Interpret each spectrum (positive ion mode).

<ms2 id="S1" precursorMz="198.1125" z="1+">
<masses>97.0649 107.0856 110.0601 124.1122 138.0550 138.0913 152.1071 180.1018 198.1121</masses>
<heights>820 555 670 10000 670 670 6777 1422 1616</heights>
<assignment>"C6H9O+ (loss of C4H7NO2)" "C8H11+ (loss of C2H5NO3)" "C6H8NO+ (loss of C4H8O2)" "C8H14N+ (loss of C2H2O3)" "C7H8NO2+ (loss of C3H8O)" "C8H12NO+ (loss of C2H4O2)" "C9H14NO+ (loss of CH2O2)" "C10H14NO2+ (loss of H2O)" "C10H16NO3+ precursor"</assignment>
</ms2>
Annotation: Ion formula C10H16NO3+; adduct and structure open. Estimated probability 1.00. Retention time: 3.8 min.

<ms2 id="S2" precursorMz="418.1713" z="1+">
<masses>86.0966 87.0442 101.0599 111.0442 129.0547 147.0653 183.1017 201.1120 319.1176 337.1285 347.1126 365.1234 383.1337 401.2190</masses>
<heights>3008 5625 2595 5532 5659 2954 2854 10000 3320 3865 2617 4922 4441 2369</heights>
<assignment>"" "C4H7O2+" "C5H9O2+" "C6H7O2+" "C6H9O3+" "C6H11O4+" "C10H15O3+" "C10H17O4+" "C17H19O6+ (loss of CH9NO4)" "C17H21O7+ (loss of CH7NO3)" "C18H19O7+ (loss of H9NO3)" "C18H21O8+ (loss of 2 H2O + NH3)" "C18H23O9+ (loss of H2O + NH3)" ""</assignment>
</ms2>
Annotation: Tentative composition C18H28NO10+. Estimated probability 0.76. Retention time: 3.8 min.

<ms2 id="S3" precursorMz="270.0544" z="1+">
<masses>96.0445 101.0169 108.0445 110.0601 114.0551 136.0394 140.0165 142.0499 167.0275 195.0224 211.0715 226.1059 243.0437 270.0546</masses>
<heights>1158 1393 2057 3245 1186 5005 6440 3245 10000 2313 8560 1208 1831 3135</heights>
<assignment>"C5H6NO+ (loss of C5H6N2O3S)" "C3H5N2S+ (loss of C7H7NO4)" "C6H6NO+ (loss of C4H6N2O3S)" "C6H8NO+ (loss of C4H4N2O3S)" "C5H8NO2+ (loss of C5H4N2O2S)" "C7H6NO2+ (loss of C3H6N2O2S)" "C6H6NOS+ (loss of C4H6N2O3)" "C6H8NO3+ (loss of C4H4N2OS)" "C7H7N2OS+ (loss of C3H5NO3)" "C8H7N2O2S+ (loss of C2H5NO2)" "C9H11N2O4+ (loss of CHNS)" "" "C9H11N2O4S+ (loss of HCN)" "C10H12N3O4S+ precursor"</assignment>
</ms2>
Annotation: Ion C10H12N3O4S+, likely [M+H]+ of C10H11N3O4S; structure open. Class: Carboxylic acids and derivatives. Estimated probability 0.72. Retention time: 3.7 min.

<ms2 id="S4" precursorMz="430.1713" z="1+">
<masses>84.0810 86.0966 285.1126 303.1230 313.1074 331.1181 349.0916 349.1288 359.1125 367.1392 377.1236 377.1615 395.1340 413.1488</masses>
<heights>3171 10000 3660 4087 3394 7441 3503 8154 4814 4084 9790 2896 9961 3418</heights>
<assignment>"" "" "C17H17O4+ (loss of C2H11NO6)" "C17H19O5+ (loss of C2H9NO5)" "C18H17O5+ (loss of CH11NO5)" "C18H19O6+ (loss of CH9NO4)" "C17H17O8+ (loss of C2H11NO2)" "C18H21O7+ (loss of CH7NO3)" "C19H19O7+ (loss of H9NO3)" "C18H23O8+ (loss of CH5NO2)" "C19H21O8+ (loss of 2 H2O + NH3)" "" "C19H23O9+ (loss of H2O + NH3)" ""</assignment>
</ms2>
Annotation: Ion formula C19H28NO10+; adduct and structure open. Estimated probability 1.00. Retention time: 3.6 min.

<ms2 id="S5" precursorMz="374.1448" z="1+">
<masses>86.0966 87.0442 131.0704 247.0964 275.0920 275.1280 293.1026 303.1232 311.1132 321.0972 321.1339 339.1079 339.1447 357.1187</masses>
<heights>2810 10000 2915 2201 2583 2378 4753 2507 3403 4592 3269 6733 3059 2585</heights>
<assignment>"" "C4H7O2+" "C6H11O3+" "C14H15O4+ (loss of C2H9NO5)" "C15H15O5+ (loss of CH9NO4)" "" "C15H17O6+ (loss of CH7NO3)" "" "C15H19O7+ (loss of CH5NO2)" "C16H17O7+ (loss of 2 H2O + NH3)" "" "C16H19O8+ (loss of H2O + NH3)" "" "C16H21O9+ (loss of NH3)"</assignment>
</ms2>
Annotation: Ion formula C16H24NO9+; adduct and structure open. Estimated probability 0.99. Retention time: 3.5 min.

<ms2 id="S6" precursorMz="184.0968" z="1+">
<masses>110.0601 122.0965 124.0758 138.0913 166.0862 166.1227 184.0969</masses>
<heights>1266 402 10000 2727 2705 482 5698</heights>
<assignment>"C6H8NO+ (loss of C3H6O2)" "C8H12N+ (loss of CH2O3)" "C7H10NO+ (loss of C2H4O2)" "C8H12NO+ (loss of CH2O2)" "C9H12NO2+ (loss of H2O)" "" "C9H14NO3+ precursor"</assignment>
</ms2>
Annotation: Ion formula C9H14NO3+; adduct and structure open. Estimated probability 1.00. Retention time: 4.0 min.

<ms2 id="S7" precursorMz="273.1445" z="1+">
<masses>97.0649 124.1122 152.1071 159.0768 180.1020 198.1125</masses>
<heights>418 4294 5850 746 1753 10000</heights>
<assignment>"C6H9O+ (loss of C6H12N2O4)" "C8H14N+ (loss of C4H7NO5)" "C9H14NO+ (loss of C3H7NO4)" "C6H11N2O3+ (loss of C6H10O2)" "C10H14NO2+ (loss of C2H7NO3)" "C10H16NO3+ (loss of C2H5NO2)"</assignment>
</ms2>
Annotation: Ion C12H21N2O5+, likely [M+H]+ of C12H20N2O5; structure open. Class: Carboxylic acids and derivatives. Estimated probability 0.95. Retention time: 3.7 min.

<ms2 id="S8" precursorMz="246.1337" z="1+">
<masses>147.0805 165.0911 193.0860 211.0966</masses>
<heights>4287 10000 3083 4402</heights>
<assignment>"C10H11O+ (loss of CH9NO4)" "C10H13O2+ (loss of CH7NO3)" "C11H13O3+ (loss of 2 H2O + NH3)" "C11H15O4+ (loss of H2O + NH3)"</assignment>
</ms2>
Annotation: Ion C11H20NO5+, likely [M+NH4]+ of C11H16O5; structure open. Estimated probability 0.98. Retention time: 4.2 min.

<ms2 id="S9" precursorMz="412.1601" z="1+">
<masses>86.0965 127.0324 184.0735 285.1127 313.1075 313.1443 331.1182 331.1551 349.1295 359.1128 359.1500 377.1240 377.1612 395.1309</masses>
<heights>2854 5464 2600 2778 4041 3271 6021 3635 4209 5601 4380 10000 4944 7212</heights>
<assignment>"" "" "C9H12O4+•" "C17H17O4+ (loss of C2H9NO5)" "C18H17O5+ (loss of CH9NO4)" "" "C18H19O6+ (loss of CH7NO3)" "" "" "C19H19O7+ (loss of 2 H2O + NH3)" "" "C19H21O8+ (loss of H2O + NH3)" "" ""</assignment>
</ms2>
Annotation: Ion formula C19H26NO9+; adduct and structure open. Estimated probability 0.99. Retention time: 3.9 min.

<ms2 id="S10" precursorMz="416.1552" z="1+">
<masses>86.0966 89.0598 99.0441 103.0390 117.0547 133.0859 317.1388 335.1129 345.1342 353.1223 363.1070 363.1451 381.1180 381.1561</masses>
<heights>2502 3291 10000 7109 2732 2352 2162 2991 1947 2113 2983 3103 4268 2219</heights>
<assignment>"" "C4H9O2+" "C5H7O2+" "C4H7O3+" "C5H9O3+" "C6H13O3+" "" "C17H19O7+ (loss of CH7NO3)" "" "" "C18H19O8+ (loss of 2 H2O + NH3)" "" "C18H21O9+ (loss of H2O + NH3)" ""</assignment>
</ms2>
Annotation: Ion formula C18H26NO10+; adduct and structure open. Estimated probability 0.99. Retention time: 3.9 min.

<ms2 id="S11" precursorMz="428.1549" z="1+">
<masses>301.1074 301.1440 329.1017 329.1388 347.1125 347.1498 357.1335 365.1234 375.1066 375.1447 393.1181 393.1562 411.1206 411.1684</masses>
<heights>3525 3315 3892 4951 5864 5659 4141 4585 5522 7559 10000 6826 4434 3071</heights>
<assignment>"C17H17O5+ (loss of C2H9NO5)" "C18H21O4+ (loss of CH5NO6)" "C18H17O6+ (loss of CH9NO4)" "" "C18H19O7+ (loss of CH7NO3)" "" "" "C18H21O8+ (loss of CH5NO2)" "C19H19O8+ (loss of 2 H2O + NH3)" "" "C19H21O9+ (loss of H2O + NH3)" "" "" ""</assignment>
</ms2>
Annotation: Ion formula C19H26NO10+; adduct and structure open. Estimated probability 0.99. Retention time: 3.9 min.

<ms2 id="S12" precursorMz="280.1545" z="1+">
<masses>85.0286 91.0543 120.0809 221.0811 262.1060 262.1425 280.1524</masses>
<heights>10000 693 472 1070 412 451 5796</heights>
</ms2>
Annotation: No confident match or formula. Retention time: 3.8 min.

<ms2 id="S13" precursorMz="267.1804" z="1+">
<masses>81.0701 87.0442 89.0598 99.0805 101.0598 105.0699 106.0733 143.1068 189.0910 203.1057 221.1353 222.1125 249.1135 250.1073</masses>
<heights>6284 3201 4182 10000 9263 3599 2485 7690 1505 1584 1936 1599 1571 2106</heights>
<assignment>"C6H9+ (loss of C6H18O6)" "C4H7O2+ (loss of C8H20O4)" "C4H9O2+ (loss of C8H18O4)" "C6H11O+ (loss of C6H16O5)" "C5H9O2+ (loss of C7H18O4)" "C8H9+ (loss of C4H18O6)" "" "C8H15O2+ (loss of C4H12O4)" "" "" "" "" "" ""</assignment>
</ms2>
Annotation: Ion C12H27O6+, likely [M+H]+ of C12H26O6; structure open. Class: Organooxygen compounds. Estimated probability 0.95. Retention time: 3.9 min.

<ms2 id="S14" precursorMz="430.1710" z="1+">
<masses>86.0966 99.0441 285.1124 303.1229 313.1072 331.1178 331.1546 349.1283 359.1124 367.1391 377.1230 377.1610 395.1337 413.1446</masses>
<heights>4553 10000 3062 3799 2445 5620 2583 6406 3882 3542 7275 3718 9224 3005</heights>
<assignment>"" "C5H7O2+" "C17H17O4+ (loss of C2H11NO6)" "C17H19O5+ (loss of C2H9NO5)" "C18H17O5+ (loss of CH11NO5)" "C18H19O6+ (loss of CH9NO4)" "" "C18H21O7+ (loss of CH7NO3)" "C19H19O7+ (loss of H9NO3)" "C18H23O8+ (loss of CH5NO2)" "C19H21O8+ (loss of 2 H2O + NH3)" "" "C19H23O9+ (loss of H2O + NH3)" "C19H25O10+ (loss of NH3)"</assignment>
</ms2>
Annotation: Ion formula C19H28NO10+; adduct and structure open. Estimated probability 1.00. Retention time: 4.0 min.

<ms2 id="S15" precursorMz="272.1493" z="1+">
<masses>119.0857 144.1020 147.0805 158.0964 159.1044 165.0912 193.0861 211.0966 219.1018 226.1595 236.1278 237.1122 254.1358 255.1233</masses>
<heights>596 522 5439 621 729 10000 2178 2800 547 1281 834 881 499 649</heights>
<assignment>"C9H11+ (loss of C4H11NO5)" "" "C10H11O+ (loss of C3H11NO4)" "C11H12N+ (loss of C2H10O5)" "" "C10H13O2+ (loss of C3H9NO3)" "C11H13O3+ (loss of C2H9NO2)" "C11H15O4+ (loss of C2H7NO)" "C13H15O3+ (loss of 2 H2O + NH3)" "" "C13H18NO3+ (loss of 2 H2O)" "C13H17O4+ (loss of H2O + NH3)" "" "C13H19O5+ (loss of NH3)"</assignment>
</ms2>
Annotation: Ion formula C13H22NO5+; adduct and structure open. Estimated probability 1.00. Retention time: 3.8 min.

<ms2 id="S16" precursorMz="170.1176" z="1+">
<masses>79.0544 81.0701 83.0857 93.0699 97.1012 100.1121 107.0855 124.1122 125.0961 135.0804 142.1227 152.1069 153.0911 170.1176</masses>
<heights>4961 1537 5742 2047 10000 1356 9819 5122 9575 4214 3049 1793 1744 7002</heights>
<assignment>"C6H7+ (loss of C3H9NO2)" "C6H9+ (loss of C3H7NO2)" "C6H11+ (loss of C3H5NO2)" "C7H9+ (loss of C2H7NO2)" "C7H13+ (loss of C2H3NO2)" "C6H14N+ (loss of C3H2O2)" "C8H11+ (loss of CH5NO2)" "C8H14N+ (loss of CH2O2)" "C8H13O+ (loss of CH3NO)" "C9H11O+ (loss of H2O + NH3)" "C8H16NO+ (loss of CO)" "C9H14NO+ (loss of H2O)" "C9H13O2+ (loss of NH3)" "C9H16NO2+ precursor"</assignment>
</ms2>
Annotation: Ion formula C9H16NO2+; adduct and structure open. Estimated probability 1.00. Retention time: 4.1 min.
Chance of each structure for C9H17NO3 [M+H-H2O]+: 9-amino-9-oxononanoic acid, NC(=O)CCCCCCCC(=O)O, p=0.10; none of these, p=0.90

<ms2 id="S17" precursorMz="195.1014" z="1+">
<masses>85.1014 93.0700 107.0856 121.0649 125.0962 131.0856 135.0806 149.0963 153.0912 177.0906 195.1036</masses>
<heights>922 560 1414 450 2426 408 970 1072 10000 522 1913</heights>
<assignment>"" "C7H9+ (loss of C4H6O3)" "C8H11+ (loss of C3H4O3)" "C8H9O+ (loss of C3H6O2)" "C8H13O+ (loss of C3H2O2)" "C10H11+ (loss of CH2O2 + H2O)" "C9H11O+ (loss of C2H4O2)" "C10H13O+ (loss of CH2O2)" "C9H13O2+ (loss of C2H2O)" "C11H13O2+ (loss of H2O)" "C11H15O3+ precursor"</assignment>
</ms2>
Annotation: Ion formula C11H15O3+; adduct and structure open. Estimated probability 1.00. Retention time: 4.1 min.

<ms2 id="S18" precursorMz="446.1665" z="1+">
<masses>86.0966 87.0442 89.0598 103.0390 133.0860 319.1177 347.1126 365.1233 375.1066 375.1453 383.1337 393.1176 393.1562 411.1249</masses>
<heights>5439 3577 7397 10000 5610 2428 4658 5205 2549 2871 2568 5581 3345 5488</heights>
<assignment>"" "C4H7O2+" "C4H9O2+" "C4H7O3+" "C6H13O3+" "C17H19O6+ (loss of C2H9NO5)" "C18H19O7+ (loss of CH9NO4)" "C18H21O8+ (loss of CH7NO3)" "C19H19O8+ (loss of H9NO3)" "" "C18H23O9+ (loss of CH5NO2)" "C19H21O9+ (loss of 2 H2O + NH3)" "" ""</assignment>
</ms2>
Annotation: Ion formula C19H28NO11+; adduct and structure open. Estimated probability 0.94. Retention time: 3.8 min.

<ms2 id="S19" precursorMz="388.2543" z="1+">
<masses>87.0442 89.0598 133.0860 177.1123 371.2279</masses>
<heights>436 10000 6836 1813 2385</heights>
<assignment>"C4H7O2+" "C4H9O2+ (*CCOCCO)" "C6H13O3+ (*CCOCCOCCO)" "C8H17O4+ (*CCOCCOCCOCCO)" "C16H35O9+ (loss of NH3)"</assignment>
</ms2>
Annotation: Best structure, with high confidence: Octaethylene glycol, OCCOCCOCCOCCOCCOCCOCCOCCO (C16H34O9, [M+NH4]+). Class: Organooxygen compounds. Estimated probability 0.90. Retention time: 3.7 min.
Chance of each structure for C16H34O9 [M+NH4]+: Octaethylene glycol, OCCOCCOCCOCCOCCOCCOCCOCCO, p=0.90; none of these, p=0.10

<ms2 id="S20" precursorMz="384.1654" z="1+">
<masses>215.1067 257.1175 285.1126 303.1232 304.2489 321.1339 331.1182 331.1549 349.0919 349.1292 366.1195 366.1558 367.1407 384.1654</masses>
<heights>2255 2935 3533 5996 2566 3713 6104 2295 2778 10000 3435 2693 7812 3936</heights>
<assignment>"C14H15O2+ (loss of C4H11NO6)" "C16H17O3+ (loss of C2H9NO5)" "C17H17O4+ (loss of CH9NO4)" "C17H19O5+ (loss of CH7NO3)" "" "C17H21O6+ (loss of CH5NO2)" "C18H19O6+ (loss of 2 H2O + NH3)" "" "" "C18H21O7+ (loss of H2O + NH3)" "" "C18H24NO7+ (loss of H2O)" "" "C18H26NO8+ precursor"</assignment>
</ms2>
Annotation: Ion formula C18H26NO8+; adduct and structure open. Estimated probability 1.00. Retention time: 3.7 min.

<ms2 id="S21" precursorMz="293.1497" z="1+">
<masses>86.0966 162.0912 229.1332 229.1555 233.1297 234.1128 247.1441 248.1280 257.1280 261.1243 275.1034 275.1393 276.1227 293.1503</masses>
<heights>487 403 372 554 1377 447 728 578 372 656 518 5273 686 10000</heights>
<assignment>"C5H12N+" "C10H12NO+ (loss of C5H9NO3)" "C14H17N2O+ (loss of CH2O2 + H2O)" "" "" "C13H16NO3+ (loss of C2H5NO)" "C14H19N2O2+ (loss of CH2O2)" "C14H18NO3+ (loss of CH3NO)" "C15H17N2O2+ (loss of 2 H2O)" "C14H17N2O3+ (loss of CH4O)" "" "C15H19N2O3+ (loss of H2O)" "C15H18NO4+ (loss of NH3)" "C15H21N2O4+ precursor"</assignment>
</ms2>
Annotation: Ion formula C15H21N2O4+; adduct and structure open. Estimated probability 1.00. Retention time: 3.5 min.

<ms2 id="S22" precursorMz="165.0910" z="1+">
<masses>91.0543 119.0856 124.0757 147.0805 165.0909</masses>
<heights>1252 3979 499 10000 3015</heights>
<assignment>"C7H7+ (loss of C3H6O2)" "C9H11+ (loss of CH2O2)" "" "C10H11O+ (loss of H2O)" "C10H13O2+ precursor"</assignment>
</ms2>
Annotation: Ion formula C10H13O2+; adduct and structure open. Estimated probability 1.00. Retention time: 4.2 min.

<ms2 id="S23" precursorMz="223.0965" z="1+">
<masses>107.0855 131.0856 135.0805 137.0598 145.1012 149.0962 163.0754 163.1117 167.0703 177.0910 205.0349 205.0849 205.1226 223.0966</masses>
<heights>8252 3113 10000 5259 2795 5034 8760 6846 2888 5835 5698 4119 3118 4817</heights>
<assignment>"C8H11+ (loss of C4H4O4)" "C10H11+ (loss of C2H4O4)" "C9H11O+ (loss of C3H4O3)" "C8H9O2+ (loss of C4H6O2)" "C11H13+ (loss of CH2O4)" "C10H13O+ (loss of C2H2O3)" "C10H11O2+ (loss of C2H4O2)" "" "C9H11O3+ (loss of C3H4O)" "C11H13O2+ (loss of CH2O2)" "" "" "" "C12H15O4+ precursor"</assignment>
</ms2>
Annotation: Ion formula C12H15O4+; adduct and structure open. Estimated probability 1.00. Retention time: 4.2 min.

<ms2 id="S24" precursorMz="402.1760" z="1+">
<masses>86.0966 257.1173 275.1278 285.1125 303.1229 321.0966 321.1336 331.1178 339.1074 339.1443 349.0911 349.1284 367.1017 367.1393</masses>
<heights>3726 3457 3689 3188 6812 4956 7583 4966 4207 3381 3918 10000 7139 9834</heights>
<assignment>"" "C16H17O3+ (loss of C2H11NO6)" "C16H19O4+ (loss of C2H9NO5)" "C17H17O4+ (loss of CH11NO5)" "C17H19O5+ (loss of CH9NO4)" "C16H17O7+ (loss of C2H11NO2)" "C17H21O6+ (loss of CH7NO3)" "C18H19O6+ (loss of H9NO3)" "C16H19O8+ (loss of C2H9NO)" "C17H23O7+ (loss of CH5NO2)" "" "C18H21O7+ (loss of 2 H2O + NH3)" "" "C18H23O8+ (loss of H2O + NH3)"</assignment>
</ms2>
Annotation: Ion formula C18H28NO9+; adduct and structure open. Estimated probability 1.00. Retention time: 3.9 min.

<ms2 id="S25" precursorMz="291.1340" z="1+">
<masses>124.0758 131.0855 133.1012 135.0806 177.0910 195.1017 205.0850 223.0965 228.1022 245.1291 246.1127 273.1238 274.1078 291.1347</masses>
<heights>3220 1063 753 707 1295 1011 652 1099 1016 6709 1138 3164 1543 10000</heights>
<assignment>"C7H10NO+ (loss of C8H9NO3)" "C10H11+ (loss of C5H8N2O4)" "C10H13+ (loss of C5H6N2O4)" "C9H11O+ (loss of C6H8N2O3)" "C11H13O2+ (loss of C4H6N2O2)" "C11H15O3+ (loss of C4H4N2O)" "" "C12H15O4+ (loss of C3H4N2)" "C14H14NO2+ (loss of CH5NO2)" "C14H17N2O2+ (loss of CH2O2)" "C14H16NO3+ (loss of CH3NO)" "C15H17N2O3+ (loss of H2O)" "C15H16NO4+ (loss of NH3)" "C15H19N2O4+ precursor"</assignment>
</ms2>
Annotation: Ion formula C15H19N2O4+; adduct and structure open. Estimated probability 0.99. Retention time: 4.0 min.

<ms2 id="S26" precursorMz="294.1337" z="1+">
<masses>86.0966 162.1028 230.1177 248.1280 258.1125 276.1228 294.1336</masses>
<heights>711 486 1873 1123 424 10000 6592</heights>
<assignment>"C5H12N+" "" "C14H16NO2+ (loss of CH2O2 + H2O)" "C14H18NO3+ (loss of CH2O2)" "C15H16NO3+ (loss of 2 H2O)" "C15H18NO4+ (loss of H2O)" "C15H20NO5+ precursor"</assignment>
</ms2>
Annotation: Ion C15H20NO5+, likely [M+H]+ of C15H19NO5; structure open. Estimated probability 0.92. Retention time: 3.5 min.

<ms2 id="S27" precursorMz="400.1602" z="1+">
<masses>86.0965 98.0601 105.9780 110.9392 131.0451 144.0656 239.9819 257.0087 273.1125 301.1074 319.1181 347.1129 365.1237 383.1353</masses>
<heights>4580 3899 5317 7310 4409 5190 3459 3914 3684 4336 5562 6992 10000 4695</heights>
<assignment>"" "" "" "" "" "" "" "" "C16H17O4+ (loss of C2H9NO5)" "C17H17O5+ (loss of CH9NO4)" "C17H19O6+ (loss of CH7NO3)" "C18H19O7+ (loss of 2 H2O + NH3)" "C18H21O8+ (loss of H2O + NH3)" ""</assignment>
</ms2>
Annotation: Ion formula C18H26NO9+; adduct and structure open. Estimated probability 1.00. Retention time: 3.5 min.

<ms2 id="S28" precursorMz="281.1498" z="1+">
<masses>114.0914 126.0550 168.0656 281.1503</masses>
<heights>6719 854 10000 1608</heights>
<assignment>"C6H12NO+ (loss of C8H9NO3)" "C6H8NO2+ (loss of C8H13NO2)" "C8H10NO3+ (loss of C6H11NO)" "C14H21N2O4+ precursor"</assignment>
</ms2>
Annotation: Ion C14H21N2O4+, likely [M+H]+ of C14H20N2O4; structure open. Estimated probability 0.93. Retention time: 3.6 min.

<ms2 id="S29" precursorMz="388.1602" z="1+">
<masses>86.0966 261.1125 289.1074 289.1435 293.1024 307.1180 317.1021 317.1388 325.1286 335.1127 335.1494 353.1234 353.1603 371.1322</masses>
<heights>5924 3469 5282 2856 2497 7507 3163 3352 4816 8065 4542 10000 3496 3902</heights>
<assignment>"" "C15H17O4+ (loss of C2H9NO5)" "C16H17O5+ (loss of CH9NO4)" "" "C15H17O6+ (loss of C2H9NO3)" "C16H19O6+ (loss of CH7NO3)" "C17H17O6+ (loss of H9NO3)" "" "C16H21O7+ (loss of CH5NO2)" "C17H19O7+ (loss of 2 H2O + NH3)" "" "C17H21O8+ (loss of H2O + NH3)" "" ""</assignment>
</ms2>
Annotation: Ion formula C17H26NO9+; adduct and structure open. Class: Prenol lipids. Estimated probability 1.00. Retention time: 3.9 min.

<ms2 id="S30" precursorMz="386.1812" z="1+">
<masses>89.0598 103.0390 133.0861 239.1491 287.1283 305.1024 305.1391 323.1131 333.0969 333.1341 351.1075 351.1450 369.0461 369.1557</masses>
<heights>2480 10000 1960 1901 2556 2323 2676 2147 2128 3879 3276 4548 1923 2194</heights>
<assignment>"C4H9O2+" "C4H7O3+" "C6H13O3+" "C10H23O6+ (loss of C8H5NO2)" "C17H19O4+ (loss of CH9NO4)" "C16H17O6+ (loss of C2H11NO2)" "C17H21O5+ (loss of CH7NO3)" "C16H19O7+ (loss of C2H9NO)" "" "C18H21O6+ (loss of 2 H2O + NH3)" "" "C18H23O7+ (loss of H2O + NH3)" "" "C18H25O8+ (loss of NH3)"</assignment>
</ms2>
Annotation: Ion formula C18H28NO8+; adduct and structure open. Estimated probability 1.00. Retention time: 4.0 min.

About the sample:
Source given for the study: environmental samples
Mass spectrometer: Q Exactive
Study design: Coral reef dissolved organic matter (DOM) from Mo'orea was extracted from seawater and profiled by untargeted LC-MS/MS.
Setting: coral reef, Mo'orea
Method: Q Exactive LC-MS/MS, PPL extract
Material: seawater DOM (PPL extract)
Study: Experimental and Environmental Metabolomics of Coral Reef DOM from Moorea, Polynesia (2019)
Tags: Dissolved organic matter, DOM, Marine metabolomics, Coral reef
